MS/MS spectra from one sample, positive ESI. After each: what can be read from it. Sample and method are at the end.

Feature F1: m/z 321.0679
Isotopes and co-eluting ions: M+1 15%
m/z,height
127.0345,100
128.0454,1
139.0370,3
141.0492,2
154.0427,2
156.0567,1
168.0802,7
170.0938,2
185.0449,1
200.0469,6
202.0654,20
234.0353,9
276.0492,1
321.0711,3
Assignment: Ion C10H17N4O4S2+, likely [M+H]+ of C10H16N4O4S2; structure open. Class: Carboxylic acids and derivatives. Estimated probability 0.90. Retention 416 s.
Annotated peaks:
  127.0345 C5H7N2S+
  168.0802 C4H14N3O2S+
  202.0654 C7H12N3O2S+
  234.0353 C10H8N3O2S+
  321.0711 precursor
Ranked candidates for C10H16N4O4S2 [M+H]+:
  Cn1cnc(SSCC(N)C(=O)O)c1CC(N)C(=O)O (in silico) (0.21)
  something else (0.79)

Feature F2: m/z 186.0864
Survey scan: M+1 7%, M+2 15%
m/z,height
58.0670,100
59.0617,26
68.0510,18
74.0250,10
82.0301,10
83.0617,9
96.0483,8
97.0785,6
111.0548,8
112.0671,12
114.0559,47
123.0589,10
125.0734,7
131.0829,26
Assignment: Ion C7H12N3O3+, likely [M+H]+ of C7H11N3O3; structure open. Estimated probability 0.77. Retention 375 s.
Annotated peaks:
  58.0670 C3H8N+
  59.0617 C2H7N2+
  68.0510 C4H6N+
  74.0250 C2H4NO2+
  82.0301 C4H4NO+
  83.0617 C4H7N2+
  111.0548 C5H7N2O+
  114.0559 C5H8NO2+
  125.0734 C6H9N2O+
  131.0829 C5H11N2O2+

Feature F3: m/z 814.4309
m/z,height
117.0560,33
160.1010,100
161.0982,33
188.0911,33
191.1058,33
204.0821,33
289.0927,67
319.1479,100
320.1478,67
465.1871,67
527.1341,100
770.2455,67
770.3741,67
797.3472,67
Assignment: No annotation. Retention 445 s.

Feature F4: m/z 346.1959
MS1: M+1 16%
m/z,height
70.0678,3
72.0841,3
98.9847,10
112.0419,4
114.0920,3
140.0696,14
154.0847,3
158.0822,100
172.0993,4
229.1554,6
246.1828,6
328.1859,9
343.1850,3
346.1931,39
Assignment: Ion C15H28N3O6+, likely [M+H]+ of C15H27N3O6; structure open. Class: Carboxylic acids and derivatives. Estimated probability 0.96. Retention 405 s.
Annotated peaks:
  158.0822 C7H12NO3+
  172.0993 C8H14NO3+
  229.1554 C11H21N2O3+
  246.1828 C11H24N3O3+
Ranked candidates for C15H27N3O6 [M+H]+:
  O=C(O)CCC(=O)NCCCCNCCCNC(=O)CCC(=O)O (in silico) (0.22)
  something else (0.78)

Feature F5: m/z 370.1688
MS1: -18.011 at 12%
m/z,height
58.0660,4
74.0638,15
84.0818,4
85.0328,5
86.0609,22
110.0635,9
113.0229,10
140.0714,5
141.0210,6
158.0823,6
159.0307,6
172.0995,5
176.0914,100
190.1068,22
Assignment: Ion C14H28NO10+, likely [M+H]+ of C14H27NO10; structure open. Class: Organooxygen compounds. Estimated probability 0.94. Retention 408 s.
Annotated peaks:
  86.0609 C4H8NO+
  113.0229 C5H5O3+
  140.0714 C7H10NO2+
  158.0823 C7H12NO3+
  159.0307 C6H7O5+
  172.0995 C8H14NO3+
  176.0914 C7H14NO4+

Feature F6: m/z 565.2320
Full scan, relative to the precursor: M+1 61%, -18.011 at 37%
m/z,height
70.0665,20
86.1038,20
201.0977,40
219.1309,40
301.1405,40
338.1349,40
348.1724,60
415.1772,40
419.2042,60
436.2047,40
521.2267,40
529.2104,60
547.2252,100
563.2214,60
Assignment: Formula C32H31F3N2O4 ([M+H]+), rings plus double bonds: 17. No structure assigned. Retention 392 s.
Annotated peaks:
  70.0665 C4H8N+
  521.2267 C30H31F2N2O4+
  547.2252 C32H30F3N2O3+

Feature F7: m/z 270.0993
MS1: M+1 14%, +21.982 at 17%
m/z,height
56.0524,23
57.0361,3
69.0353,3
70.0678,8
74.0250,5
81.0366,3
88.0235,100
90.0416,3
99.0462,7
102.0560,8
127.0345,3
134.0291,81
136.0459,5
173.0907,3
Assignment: Ion C9H20NO6S+, likely [M+H]+ of C9H19NO6S; structure open. Class: Carboxylic acids and derivatives. Estimated probability 0.95. Retention 393 s.
Annotated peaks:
  74.0250 C2H4NO2+
  88.0235 C3H6NS+
  99.0462 C5H7O2+
  102.0560 C4H8NO2+
  134.0291 C4H8NO2S+
Ranked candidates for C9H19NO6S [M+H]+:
  NC(CCSCC(O)C(O)C(O)CO)C(=O)O (in silico) (0.18)
  something else (0.82)

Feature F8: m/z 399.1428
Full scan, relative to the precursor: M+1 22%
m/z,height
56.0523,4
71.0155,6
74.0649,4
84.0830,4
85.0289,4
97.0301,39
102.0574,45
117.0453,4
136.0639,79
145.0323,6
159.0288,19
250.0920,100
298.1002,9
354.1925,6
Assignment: The ion is C15H23N6O5S+. Class: 5'-deoxyribonucleosides. Estimated probability 1.00. Retention 445 s.
Annotated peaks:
  84.0830 C5H10N+
  85.0289 C4H5O2+
  97.0301 C5H5O2+
  117.0453 C7H5N2+
  136.0639 C5H6N5+
  145.0323 C6H9O2S+
  298.1002 C11H16N5O3S+

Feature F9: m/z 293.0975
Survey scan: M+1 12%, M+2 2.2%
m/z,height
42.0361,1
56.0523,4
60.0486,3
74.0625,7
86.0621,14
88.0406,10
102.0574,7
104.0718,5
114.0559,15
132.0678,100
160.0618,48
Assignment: Level 2: EDTA | C10H16N2O8 | [M+H]+ | O=C(O)CN(CCN(CC(=O)O)CC(=O)O)CC(=O)O. Belongs to Organic acids and derivatives > Carboxylic acids and derivatives. Retention 411 s.
Annotated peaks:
  86.0621 C4H8NO+
  88.0406 C3H6NO2+
  104.0718 C4H10NO2+
  114.0559 C5H8NO2+
  132.0678 C5H10NO3+
  160.0618 C6H10NO4+ from *CCN(CC(=O)O)CC(=O)O

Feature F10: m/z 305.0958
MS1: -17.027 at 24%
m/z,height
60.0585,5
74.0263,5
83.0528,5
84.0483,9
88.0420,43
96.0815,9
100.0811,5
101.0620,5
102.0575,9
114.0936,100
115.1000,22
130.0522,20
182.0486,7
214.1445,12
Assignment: Unassigned. Retention 428 s.

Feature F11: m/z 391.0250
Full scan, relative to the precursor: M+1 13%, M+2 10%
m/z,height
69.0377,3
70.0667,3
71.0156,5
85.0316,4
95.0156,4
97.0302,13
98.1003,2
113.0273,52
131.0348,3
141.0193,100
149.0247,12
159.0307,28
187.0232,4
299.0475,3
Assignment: Ion C12H16KO12+, likely [M+K]+ of C12H16O12; structure open. This ion alone may not settle the call. Estimated probability 0.92. Retention 428 s.
Annotated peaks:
  97.0302 C5H5O2+
  141.0193 C6H5O4+
  149.0247 C8H5O3+
  159.0307 C6H7O5+

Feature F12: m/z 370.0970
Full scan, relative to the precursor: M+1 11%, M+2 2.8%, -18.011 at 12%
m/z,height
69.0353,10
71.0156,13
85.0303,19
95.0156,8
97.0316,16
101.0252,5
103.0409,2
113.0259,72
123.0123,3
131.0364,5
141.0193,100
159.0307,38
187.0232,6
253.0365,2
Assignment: The ion is C12H20NO12+. Estimated probability 0.99. Retention 428 s.
Annotated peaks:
  69.0353 C4H5O+
  85.0303 C4H5O2+
  101.0252 C4H5O3+
  131.0364 C5H7O4+
  141.0193 C6H5O4+
  159.0307 C6H7O5+

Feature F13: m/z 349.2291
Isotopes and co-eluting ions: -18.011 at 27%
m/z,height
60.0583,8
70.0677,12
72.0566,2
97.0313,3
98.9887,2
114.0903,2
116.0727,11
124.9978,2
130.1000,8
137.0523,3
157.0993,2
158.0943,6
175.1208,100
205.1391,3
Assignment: The ion is C12H29N8O4+. Class: Carboxylic acids and derivatives. Estimated probability 0.99. Retention 483 s.
Annotated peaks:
  116.0727 C5H10NO2+
  158.0943 C6H12N3O2+
  175.1208 C6H15N4O2+

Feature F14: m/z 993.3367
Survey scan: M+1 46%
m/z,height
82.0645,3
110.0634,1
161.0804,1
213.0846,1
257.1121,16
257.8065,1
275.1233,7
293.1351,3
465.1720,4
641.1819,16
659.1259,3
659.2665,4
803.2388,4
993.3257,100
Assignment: Unassigned. Retention 403 s.

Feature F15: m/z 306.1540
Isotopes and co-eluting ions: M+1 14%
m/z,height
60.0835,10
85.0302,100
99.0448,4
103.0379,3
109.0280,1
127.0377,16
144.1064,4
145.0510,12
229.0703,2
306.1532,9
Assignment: The ion is C13H24NO7+. Class: Fatty Acyls. Estimated probability 1.00. Retention 393 s.
Annotated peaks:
  85.0302 C4H5O2+
  145.0510 C6H9O4+

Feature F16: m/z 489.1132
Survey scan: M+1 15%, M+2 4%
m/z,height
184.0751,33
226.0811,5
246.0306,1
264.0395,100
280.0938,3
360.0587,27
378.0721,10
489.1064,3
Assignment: C14H26N4O11P2, seen as [M+H]+. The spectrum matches Citicoline, O(CC[N+](C)(C)C)P(=O)([O-])OP(=O)(O)OCC1OC(n2ccc(N)nc2=O)C(O)C1O (MSI level 2). Belongs to Nucleosides, nucleotides, and analogues / Pyrimidine nucleotides. Retention 423 s.
Annotated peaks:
  184.0751 C5H15NO4P+ phosphocholine head group

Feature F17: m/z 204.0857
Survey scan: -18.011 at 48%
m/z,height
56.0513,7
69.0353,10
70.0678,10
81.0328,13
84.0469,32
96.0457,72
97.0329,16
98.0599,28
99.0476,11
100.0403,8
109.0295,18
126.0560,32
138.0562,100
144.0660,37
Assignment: The ion is C8H14NO5+. This ion alone may not settle the call. Estimated probability 0.93. Retention 425 s.
Annotated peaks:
  56.0513 C3H6N+
  69.0353 C4H5O+
  81.0328 C5H5O+
  96.0457 C5H6NO+
  98.0599 C5H8NO+
  100.0403 C4H6NO2+
  109.0295 C6H5O2+
  126.0560 C6H8NO2+
  138.0562 C7H8NO2+
  144.0660 C6H10NO3+

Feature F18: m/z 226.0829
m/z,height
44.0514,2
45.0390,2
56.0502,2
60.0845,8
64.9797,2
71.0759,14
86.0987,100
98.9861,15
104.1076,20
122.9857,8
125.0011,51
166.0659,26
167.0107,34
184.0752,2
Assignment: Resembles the [M+H]+ spectrum of Phosphocholine (C[N+](C)(C)CCOP(=O)([O-])O, m/z 184.0733); the precursor differs by +C2H2O. 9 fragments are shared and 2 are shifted. Likely C7H16NO5P, observed as [M+H]+. Likely change: an acetyl group added. The link is tentative. Retention 367 s.
Annotated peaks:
  44.0514 C2H6N+
  56.0502 C3H6N+
  86.0987 C5H12N+
  98.9861 H4O4P+
  104.1076 C5H14NO+
  122.9857 C2H4O4P+
  125.0011 C2H6O4P+
  167.0107 C4H8O5P+

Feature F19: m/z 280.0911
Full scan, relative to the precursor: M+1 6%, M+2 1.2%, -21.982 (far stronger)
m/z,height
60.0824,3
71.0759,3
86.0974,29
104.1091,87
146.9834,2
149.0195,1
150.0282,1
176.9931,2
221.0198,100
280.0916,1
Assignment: Level 2: Glycero-3-phosphocholine | C8H20NO6P | [M+Na]+ | C[N+](C)(C)CCOP(=O)([O-])OCC(O)CO. Retention 366 s.
Annotated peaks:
  60.0824 C3H10N+ protonated trimethylamine
  86.0974 C5H12N+
  104.1091 C5H14NO+ choline
  146.9834 C2H5NaO4P+
  176.9931 C3H7NaO5P+
  221.0198 C5H11NaO6P+ from *CCOP(=O)([O-])OCC(O)CO
  280.0916 precursor

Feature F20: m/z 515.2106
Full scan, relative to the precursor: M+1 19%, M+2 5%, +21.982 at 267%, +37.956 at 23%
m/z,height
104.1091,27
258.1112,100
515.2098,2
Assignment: The ion is C16H41N2O12P2+. Class: Glycerophospholipids. Estimated probability 0.95. Retention 366 s.
Annotated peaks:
  104.1091 C5H14NO+
  258.1112 C8H21NO6P+

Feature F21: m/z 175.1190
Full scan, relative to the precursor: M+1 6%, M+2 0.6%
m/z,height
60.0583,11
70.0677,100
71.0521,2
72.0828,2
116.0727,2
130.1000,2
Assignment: Arginine, C6H14N4O2, [M+H]+, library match (level 2). SMILES N=C(N)NCCCC(N)C(=O)O. Class: Organic acids and derivatives > Carboxylic acids and derivatives. Retention 482 s.
Annotated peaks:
  72.0828 C4H10N+
  116.0727 C5H10NO2+ from *CCCC(N)C(=O)O
  130.1000 C5H12N3O+

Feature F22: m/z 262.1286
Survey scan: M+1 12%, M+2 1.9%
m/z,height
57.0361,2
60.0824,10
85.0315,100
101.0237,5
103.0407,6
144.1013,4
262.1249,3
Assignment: [M+H]+ of CAR 4:1;O2, C11H19NO6; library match, given at the level the spectrum supports. Retention 382 s.
Annotated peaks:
  60.0824 C3H10N+
  101.0237 C4H5O3+
  103.0407 C4H7O3+

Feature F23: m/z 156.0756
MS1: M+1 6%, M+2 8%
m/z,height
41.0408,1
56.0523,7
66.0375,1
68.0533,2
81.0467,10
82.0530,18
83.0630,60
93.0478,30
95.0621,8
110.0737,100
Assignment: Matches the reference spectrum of histidine. Formula C6H9N3O2, ion [M+H]+, structure NC(Cc1cnc[nH]1)C(=O)O. Retention 374 s.
Annotated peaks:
  81.0467 C4H5N2+ from *Cc1cnc[nH]1
  95.0621 C5H7N2+
  110.0737 C5H8N3+ histidine immonium

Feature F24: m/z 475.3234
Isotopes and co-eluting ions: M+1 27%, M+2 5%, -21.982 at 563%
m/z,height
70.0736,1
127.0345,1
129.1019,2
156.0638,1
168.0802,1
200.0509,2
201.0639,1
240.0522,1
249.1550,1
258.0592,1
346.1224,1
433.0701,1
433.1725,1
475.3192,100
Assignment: Not annotated. Retention 420 s.

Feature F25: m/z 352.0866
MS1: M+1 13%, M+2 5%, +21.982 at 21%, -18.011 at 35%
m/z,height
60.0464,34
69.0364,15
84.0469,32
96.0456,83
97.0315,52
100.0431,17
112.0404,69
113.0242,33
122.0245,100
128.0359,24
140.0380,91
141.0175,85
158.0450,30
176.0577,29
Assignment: The ion is C12H18NO11+. This ion alone may not settle the call. Estimated probability 0.97. Retention 427 s.
Annotated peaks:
  60.0464 C2H6NO+
  96.0456 C5H6NO+
  112.0404 C5H6NO2+
  113.0242 C5H5O3+
  122.0245 C6H4NO2+
  128.0359 C5H6NO3+
  158.0450 C6H8NO4+
  176.0577 C6H10NO5+

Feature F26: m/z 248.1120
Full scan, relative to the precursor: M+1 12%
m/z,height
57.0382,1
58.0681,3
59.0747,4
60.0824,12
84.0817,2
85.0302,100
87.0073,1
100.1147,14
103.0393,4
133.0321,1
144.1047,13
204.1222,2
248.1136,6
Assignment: C10H17NO6, seen as [M+H]+. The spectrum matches Malonylcarnitine, C[N+](C)(C)CC(CC(=O)[O-])OC(=O)CC(=O)O (MSI level 2). Lipid shorthand: CAR 3:1;O2. Retention 373 s.
Annotated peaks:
  60.0824 C3H10N+ protonated trimethylamine
  85.0302 C4H5O2+ acylcarnitine marker
  248.1136 precursor

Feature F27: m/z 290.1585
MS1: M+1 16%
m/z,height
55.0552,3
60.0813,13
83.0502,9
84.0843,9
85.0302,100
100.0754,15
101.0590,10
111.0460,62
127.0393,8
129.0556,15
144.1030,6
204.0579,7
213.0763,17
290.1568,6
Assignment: acylcarnitine; CAR 6:1;O2; C13H23NO6; [M+H]+. Retention 378 s.
Annotated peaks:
  60.0813 C3H10N+
  83.0502 C5H7O+
  85.0302 C4H5O2+
  100.0754 C5H10NO+
  101.0590 C5H9O2+
  111.0460 C6H7O2+
  127.0393 C6H7O3+
  129.0556 C6H9O3+
  144.1030 C7H14NO2+
  213.0763 C10H13O5+

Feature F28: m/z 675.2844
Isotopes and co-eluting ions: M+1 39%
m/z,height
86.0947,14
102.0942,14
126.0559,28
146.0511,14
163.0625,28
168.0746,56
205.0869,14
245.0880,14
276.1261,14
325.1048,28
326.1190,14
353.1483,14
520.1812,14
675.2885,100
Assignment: Unassigned. Retention 476 s.

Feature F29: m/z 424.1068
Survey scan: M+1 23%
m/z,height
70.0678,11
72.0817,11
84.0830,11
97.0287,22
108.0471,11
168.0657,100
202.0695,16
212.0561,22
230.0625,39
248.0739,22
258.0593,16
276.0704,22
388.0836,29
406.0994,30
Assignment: The ion is best explained as C15H13F3N9O3+. Retention 425 s.
Annotated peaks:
  72.0817 C4H10N+
  84.0830 C5H10N+
  97.0287 C5H5O2+
  108.0471 C3H7FNO2+
  406.0994 C15H11F3N9O2+

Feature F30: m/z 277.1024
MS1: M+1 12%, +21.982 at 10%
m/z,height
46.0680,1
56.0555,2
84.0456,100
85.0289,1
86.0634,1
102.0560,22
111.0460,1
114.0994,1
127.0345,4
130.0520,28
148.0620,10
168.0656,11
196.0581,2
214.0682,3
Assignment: Level 3: C10H16N2O7 | [M+H]+ | .gamma.-Glutamyl-L-glutamic Acid or isomer | NC(CCC(=O)NC(CCC(=O)O)C(=O)O)C(=O)O. Retention 444 s.
Annotated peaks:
  84.0456 C4H6NO+
  85.0289 C4H5O2+
  102.0560 C4H8NO2+
  130.0520 C5H8NO3+
  148.0620 C5H10NO4+
  168.0656 C8H10NO3+

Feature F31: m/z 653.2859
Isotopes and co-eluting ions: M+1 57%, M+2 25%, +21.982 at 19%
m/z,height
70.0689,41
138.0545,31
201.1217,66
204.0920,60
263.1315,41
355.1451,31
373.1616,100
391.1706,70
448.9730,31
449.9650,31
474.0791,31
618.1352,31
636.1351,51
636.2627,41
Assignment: Formula only (level 4): ion C36H40F3N2O6+; adduct uncertain. Retention 415 s.
Annotated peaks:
  138.0545 C5H7F3N+
  636.2627 C36H37F3NO6+

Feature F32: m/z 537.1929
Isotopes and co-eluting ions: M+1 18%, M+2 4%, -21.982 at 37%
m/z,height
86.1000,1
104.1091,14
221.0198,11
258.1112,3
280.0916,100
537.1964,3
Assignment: The ion is C16H40N2NaO12P2+. Class: Glycerophospholipids. Estimated probability 0.97. Retention 366 s.
Annotated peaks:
  104.1091 C5H14NO+
  537.1964 precursor

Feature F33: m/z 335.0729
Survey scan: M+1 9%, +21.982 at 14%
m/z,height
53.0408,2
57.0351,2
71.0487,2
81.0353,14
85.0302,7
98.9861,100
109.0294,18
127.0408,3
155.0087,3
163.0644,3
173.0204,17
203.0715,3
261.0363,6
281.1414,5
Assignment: Ion C9H20O11P+, likely [M+H]+ of C9H19O11P; structure open. Estimated probability 0.99. Retention 420 s.
Annotated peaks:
  81.0353 C5H5O+
  85.0302 C4H5O2+
  98.9861 H4O4P+
  109.0294 C6H5O2+
Ranked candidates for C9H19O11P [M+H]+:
  Glycerylphosphoinositol, O=P(O)(OCC(O)CO)OC1C(O)C(O)C(O)C(O)C1O (0.39)
  O=P(O)(OCC(O)CO)OC1OC(CO)C(O)C(O)C1O (0.04)
  O=P(O)(OC(CO)CO)OC1C(O)C(O)C(O)C(O)C1O (in silico) (0.03)
  something else (0.54)

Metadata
Sample origin: Haliotis discus hannai
Acquired on: ABI Sciex 5600 TripleTOF
Treatment: 31 °C acute heat for 3 hours
Method: positive ion mode, HILIC
Material: hepatopancreas
Acclimation: 30 °C for 62 days
Sample metadata: heat exposure: group H exposure to 31°C for 3hours; chromatography: HILIC; Acquity UPLC BEH Amide (100 x 2.1mm, 1.7µm)
Data set: Metabolomics Adaptation of Juvenile Pacific Abalone Haliotis discus hannai to Heat Stress
